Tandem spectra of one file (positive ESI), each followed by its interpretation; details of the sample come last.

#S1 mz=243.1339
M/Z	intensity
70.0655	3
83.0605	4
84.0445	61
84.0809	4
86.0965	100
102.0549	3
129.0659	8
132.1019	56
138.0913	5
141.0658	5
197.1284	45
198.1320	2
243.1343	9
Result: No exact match. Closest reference: Pyroglutamylvaline, CC(C)C(NC(=O)C1CCC(=O)N1)C(=O)O ([M+H]+ 229.1183), shifted by +14.0157 (+CH2). That gives C11H18N2O4 ([M+H]+). Probably one more CH2 (methylated form or homolog); the site is not known. The link is tentative. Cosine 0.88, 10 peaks. Observed at 39 s.

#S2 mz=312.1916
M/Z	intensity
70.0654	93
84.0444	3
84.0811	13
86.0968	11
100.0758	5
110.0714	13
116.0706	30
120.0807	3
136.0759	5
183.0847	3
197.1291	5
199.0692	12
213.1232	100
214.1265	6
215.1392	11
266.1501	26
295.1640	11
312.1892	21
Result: C15H26N3O4+; most likely C15H25N3O4 as [M+H]+. No structure assigned. Observed at 39 s.
Candidates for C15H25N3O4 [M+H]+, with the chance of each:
- 0.16 NCCCCC(=O)N1CCCC1C(=O)N1CCCC1C(=O)O (in silico)
- 0.08 Val-pro-pro, CC(C)C(N)C(=O)N1CCCC1C(=O)N1CCCC1C(=O)O
- 0.76 none of these

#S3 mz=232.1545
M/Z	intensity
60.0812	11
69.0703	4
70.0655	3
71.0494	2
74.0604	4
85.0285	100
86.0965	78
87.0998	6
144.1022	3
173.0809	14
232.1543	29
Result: Level 3: CAR 4:0 | C11H21NO4 | [M+H]+. Observed at 43 s.

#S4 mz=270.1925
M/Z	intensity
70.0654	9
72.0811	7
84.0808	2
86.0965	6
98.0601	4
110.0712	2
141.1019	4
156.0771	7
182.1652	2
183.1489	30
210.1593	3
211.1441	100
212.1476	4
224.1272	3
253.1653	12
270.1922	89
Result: C12H24N5O2+; most likely C12H23N5O2 as [M+H]+. No structure assigned. Class: Carboxylic acids and derivatives. Observed at 43 s.
Candidates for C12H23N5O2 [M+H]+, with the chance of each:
- 0.44 cyclo(L-Leu-Arg), CC(C)CC1NC(=O)C(CCCNC(=N)N)NC1=O
- 0.07 CCC(C)C1NC(=O)C(CCCNC(=N)N)NC1=O (in silico)
- 0.49 none of these

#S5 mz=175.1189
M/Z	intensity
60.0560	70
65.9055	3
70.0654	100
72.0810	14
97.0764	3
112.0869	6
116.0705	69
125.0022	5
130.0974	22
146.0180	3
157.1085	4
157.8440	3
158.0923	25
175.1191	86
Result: Level 2: Arginine | C6H14N4O2 | [M+H]+ | N=C(N)NCCCC(N)C(=O)O. Belongs to Organic acids and derivatives > Carboxylic acids and derivatives. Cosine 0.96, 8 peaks. Observed at 46 s.

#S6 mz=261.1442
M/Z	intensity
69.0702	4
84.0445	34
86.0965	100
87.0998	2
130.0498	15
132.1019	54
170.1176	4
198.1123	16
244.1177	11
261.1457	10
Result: C11H20N2O5, seen as [M+H]+. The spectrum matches gamma-Glutamylleucine, CC(C)CC(N=C(O)CCC(N)C(=O)O)C(=O)O (MSI level 2). A positional isomer or stereoisomer could give the same spectrum. (Organic acids and derivatives / Carboxylic acids and derivatives). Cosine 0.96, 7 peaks. Observed at 54 s.

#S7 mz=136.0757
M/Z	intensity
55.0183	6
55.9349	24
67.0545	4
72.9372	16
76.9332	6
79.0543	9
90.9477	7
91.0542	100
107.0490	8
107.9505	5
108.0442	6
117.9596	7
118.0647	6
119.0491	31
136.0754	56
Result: The ion is C8H10NO+. Observed at 62 s.

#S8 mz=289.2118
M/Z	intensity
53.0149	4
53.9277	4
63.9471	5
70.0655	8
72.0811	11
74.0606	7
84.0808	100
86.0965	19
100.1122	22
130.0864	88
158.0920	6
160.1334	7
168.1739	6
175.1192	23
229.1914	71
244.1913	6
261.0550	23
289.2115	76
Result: C14H29N2O4+; most likely C14H28N2O4 as [M+H]+. No structure assigned. Observed at 63 s.

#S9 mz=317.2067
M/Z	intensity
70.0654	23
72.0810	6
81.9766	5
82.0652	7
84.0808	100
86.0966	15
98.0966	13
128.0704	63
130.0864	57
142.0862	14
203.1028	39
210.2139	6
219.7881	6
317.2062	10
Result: C15H29N2O5+; most likely C15H28N2O5 as [M+H]+. No structure assigned. Class: Carboxylic acids and derivatives. Observed at 68 s.

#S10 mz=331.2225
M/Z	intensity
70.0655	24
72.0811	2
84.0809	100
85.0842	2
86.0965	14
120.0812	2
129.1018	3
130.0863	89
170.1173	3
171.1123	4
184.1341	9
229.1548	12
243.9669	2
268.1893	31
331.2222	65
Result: C16H31N2O5+; most likely C16H30N2O5 as [M+H]+. No structure assigned. Observed at 78 s.

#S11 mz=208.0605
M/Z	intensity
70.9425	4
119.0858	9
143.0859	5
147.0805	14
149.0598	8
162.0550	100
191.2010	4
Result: The ion is C10H10NO4+. Observed at 79 s.

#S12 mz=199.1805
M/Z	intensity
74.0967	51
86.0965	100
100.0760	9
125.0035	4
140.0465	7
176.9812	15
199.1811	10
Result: The ion is C11H23N2O+. Observed at 95 s.

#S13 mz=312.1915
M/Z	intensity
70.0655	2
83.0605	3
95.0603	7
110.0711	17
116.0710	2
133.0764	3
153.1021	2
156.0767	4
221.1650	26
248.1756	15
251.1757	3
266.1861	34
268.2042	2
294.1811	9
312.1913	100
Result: C15H26N3O4+; most likely C15H25N3O4 as [M+H]+. No structure assigned. Class: Carboxylic acids and derivatives. Observed at 100 s.
Candidates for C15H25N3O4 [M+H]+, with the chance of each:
- 0.21 CCCCCC1OC(O)CC1n1cnc(CC(N)C(=O)O)c1
- 0.04 3-hydroxynonanoyl histidine, CCCCCCC(O)CC(=O)NC(Cc1cnc[nH]1)C(=O)O (in silico)
- 0.75 none of these

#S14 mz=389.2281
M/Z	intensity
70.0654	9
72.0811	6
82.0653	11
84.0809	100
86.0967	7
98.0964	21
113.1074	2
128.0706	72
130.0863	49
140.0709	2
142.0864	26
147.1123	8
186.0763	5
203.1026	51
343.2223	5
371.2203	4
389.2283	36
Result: C18H33N2O7+; most likely C18H32N2O7 as [M+H]+. No structure assigned. Class: Carboxylic acids and derivatives. Observed at 113 s.

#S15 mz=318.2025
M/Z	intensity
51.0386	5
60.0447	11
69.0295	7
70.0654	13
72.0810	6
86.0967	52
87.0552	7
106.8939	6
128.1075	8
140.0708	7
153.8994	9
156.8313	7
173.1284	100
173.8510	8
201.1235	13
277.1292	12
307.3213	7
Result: C14H28N3O5+; most likely C14H27N3O5 as [M+H]+. No structure assigned. Class: Carboxylic acids and derivatives. Observed at 113 s.
Candidates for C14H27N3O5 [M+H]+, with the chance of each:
- 0.35 Ser-Ile-Val, CCC(C)C(NC(=O)C(N)CO)C(=O)NC(C(=O)O)C(C)C
- 0.11 Ser-Leu-Val, CC(C)CC(NC(=O)C(N)CO)C(=O)NC(C(=O)O)C(C)C
- 0.54 none of these

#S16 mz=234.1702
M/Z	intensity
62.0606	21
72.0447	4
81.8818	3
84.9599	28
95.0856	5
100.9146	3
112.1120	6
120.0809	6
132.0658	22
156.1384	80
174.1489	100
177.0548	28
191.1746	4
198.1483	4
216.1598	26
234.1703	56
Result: C11H24NO4+; most likely C11H23NO4 as [M+H]+. No structure assigned. Observed at 114 s.
Candidates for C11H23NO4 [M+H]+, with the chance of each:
- 0.10 CCCCCC(O)C(CC(=O)O)NCCO (in silico)
- 0.90 none of these

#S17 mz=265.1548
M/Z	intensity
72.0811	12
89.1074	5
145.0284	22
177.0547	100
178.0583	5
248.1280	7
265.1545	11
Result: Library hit: Feruloylputrescine; C14H20N2O3; [M+H]+; COc1cc(C=CC(=O)NCCCCN)ccc1O. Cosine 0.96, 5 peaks. Observed at 115 s.

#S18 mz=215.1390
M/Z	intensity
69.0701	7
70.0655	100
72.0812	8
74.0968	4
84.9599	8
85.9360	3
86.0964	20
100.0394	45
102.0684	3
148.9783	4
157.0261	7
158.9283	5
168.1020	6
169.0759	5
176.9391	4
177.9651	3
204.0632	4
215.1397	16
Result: C10H19N2O3+; most likely C10H18N2O3 as [M+H]+. No structure assigned. Class: Carboxylic acids and derivatives. Observed at 121 s.
Candidates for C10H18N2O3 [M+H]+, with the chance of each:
- 0.47 H-Pro-Val-OH, CC(C)C(NC(=O)C1CCCN1)C(=O)O
- 0.53 none of these

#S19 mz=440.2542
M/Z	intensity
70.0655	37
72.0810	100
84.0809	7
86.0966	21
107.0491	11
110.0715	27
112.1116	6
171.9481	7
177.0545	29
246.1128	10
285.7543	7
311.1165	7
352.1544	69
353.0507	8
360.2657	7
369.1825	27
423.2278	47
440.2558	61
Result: Precursor ion composition C25H34N3O4+; no structure assigned. Observed at 125 s.

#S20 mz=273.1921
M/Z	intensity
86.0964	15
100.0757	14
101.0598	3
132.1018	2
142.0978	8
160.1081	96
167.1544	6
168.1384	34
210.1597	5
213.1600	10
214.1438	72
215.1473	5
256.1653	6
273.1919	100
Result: C12H25N4O3+; most likely C12H24N4O3 as [M+H]+. No structure assigned. Class: Carboxylic acids and derivatives. Observed at 128 s.
Candidates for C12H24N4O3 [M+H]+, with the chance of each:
- 0.18 CCC(C)C(NC(=O)CCCCNC(=N)N)C(=O)O (in silico)
- 0.04 CC(C)CC(NC(=O)CCCCNC(=N)N)C(=O)O (in silico)
- 0.78 none of these

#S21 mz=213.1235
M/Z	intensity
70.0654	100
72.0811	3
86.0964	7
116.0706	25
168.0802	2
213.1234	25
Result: C10H17N2O3+; most likely C10H16N2O3 as [M+H]+. No structure assigned. Class: Carboxylic acids and derivatives. Observed at 135 s.
Candidates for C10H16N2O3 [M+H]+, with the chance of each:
- 0.36 Pro-Pro, O=C(O)C1CCCN1C(=O)C1CCCN1
- 0.64 none of these

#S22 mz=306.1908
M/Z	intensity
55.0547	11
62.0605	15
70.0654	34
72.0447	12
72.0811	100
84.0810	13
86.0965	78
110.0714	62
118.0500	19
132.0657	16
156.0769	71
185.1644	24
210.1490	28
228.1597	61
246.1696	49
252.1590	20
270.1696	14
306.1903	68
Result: The ion is C14H28NO6+. Observed at 138 s.

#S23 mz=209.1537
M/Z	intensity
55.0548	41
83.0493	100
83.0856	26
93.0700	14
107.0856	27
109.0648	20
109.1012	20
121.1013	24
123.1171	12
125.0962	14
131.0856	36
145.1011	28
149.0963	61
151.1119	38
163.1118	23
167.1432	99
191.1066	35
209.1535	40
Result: The ion is C13H21O2+. Observed at 155 s.

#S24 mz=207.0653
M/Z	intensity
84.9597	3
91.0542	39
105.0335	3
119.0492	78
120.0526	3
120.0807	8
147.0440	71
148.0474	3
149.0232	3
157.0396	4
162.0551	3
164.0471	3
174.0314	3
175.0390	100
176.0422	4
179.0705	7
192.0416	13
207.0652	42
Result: [M+H-H2O]+, C11H12O5, COc1cc(C=CC(=O)O)cc(OC)c1O, Sinapic acid [level 2]. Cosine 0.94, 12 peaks. Observed at 158 s.

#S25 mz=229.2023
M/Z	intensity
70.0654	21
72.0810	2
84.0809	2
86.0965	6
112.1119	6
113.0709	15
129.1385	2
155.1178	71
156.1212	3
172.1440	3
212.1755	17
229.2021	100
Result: C11H25N4O+; most likely C11H24N4O as [M+H]+. No structure assigned. Observed at 161 s.
Candidates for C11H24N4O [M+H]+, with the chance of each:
- 0.15 NCCCNCCCCN1CCCNC1=O (in silico)
- 0.03 N-(3-aminopropyl)-N'-(3-isocyanatopropyl)butane-1,4-diamine, NCCCNCCCCNCCCN=C=O
- 0.82 none of these

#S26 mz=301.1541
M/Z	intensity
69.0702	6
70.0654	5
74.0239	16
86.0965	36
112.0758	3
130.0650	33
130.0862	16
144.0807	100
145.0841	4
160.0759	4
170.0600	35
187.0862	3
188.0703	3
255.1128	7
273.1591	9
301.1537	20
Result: The ion is C17H21N2O3+. Observed at 172 s.

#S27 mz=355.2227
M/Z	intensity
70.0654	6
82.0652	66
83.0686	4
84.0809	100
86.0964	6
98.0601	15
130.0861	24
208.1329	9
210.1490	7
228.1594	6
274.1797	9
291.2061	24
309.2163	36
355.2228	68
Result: Ion formula probably C18H31N2O5+. This ion alone may not settle the call. Observed at 172 s.

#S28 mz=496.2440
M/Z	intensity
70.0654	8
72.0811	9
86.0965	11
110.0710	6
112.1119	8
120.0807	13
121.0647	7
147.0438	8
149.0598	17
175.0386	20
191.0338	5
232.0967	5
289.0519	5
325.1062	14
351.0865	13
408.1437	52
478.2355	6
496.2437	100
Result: C27H34N3O6+; most likely C27H33N3O6 as [M+H]+. No structure assigned. Observed at 177 s.
Candidates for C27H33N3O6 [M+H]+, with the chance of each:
- 0.07 COc1ccc2cc1Oc1cc(cc(OC)c1O)C=CC(=O)NCCCCNCCCNC(=O)C=C2
- 0.05 COc1cc2ccc1Oc1cc(cc(OC)c1O)C=CC(=O)NCCCCNCCCNC(=O)C=C2 (in silico)
- 0.04 COc1c2ccc(c1OC)Oc1cc(ccc1O)C=CC(=O)NCCCNCCCCNC(=O)C=C2
- 0.84 none of these

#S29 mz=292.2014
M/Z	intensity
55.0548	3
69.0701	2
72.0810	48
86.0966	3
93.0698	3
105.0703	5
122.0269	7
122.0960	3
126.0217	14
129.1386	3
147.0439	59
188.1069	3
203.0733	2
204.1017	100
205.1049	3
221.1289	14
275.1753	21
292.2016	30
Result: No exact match. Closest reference: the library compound, NCCCCNCCCNC(=O)C=Cc1ccccc1 ([M+H]+ 276.2070), shifted by +15.9949 (+O). Likely C16H25N3O2, observed as [M+H]+. Most simply an extra oxygen (hydroxylated or oxidized form), position undetermined. Treat the relationship as a lead only. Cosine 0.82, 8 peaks. Observed at 177 s.

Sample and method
Source: Mus musculus
Acquired on: Q Exactive
Study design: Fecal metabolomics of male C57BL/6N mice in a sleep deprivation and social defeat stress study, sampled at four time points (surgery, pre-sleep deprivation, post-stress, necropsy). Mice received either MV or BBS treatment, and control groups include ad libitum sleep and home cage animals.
Extract: methanol-water (1:1)
Sleep: ad libitum
Strain: C57BL/6N
Method: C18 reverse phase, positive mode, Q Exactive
Material: stool
Treatment: MV
Latitude and longitude as deposited: 42.06 N, 87.67 W
Time: necropsy
Data set: ONR Primary - Stool
Repository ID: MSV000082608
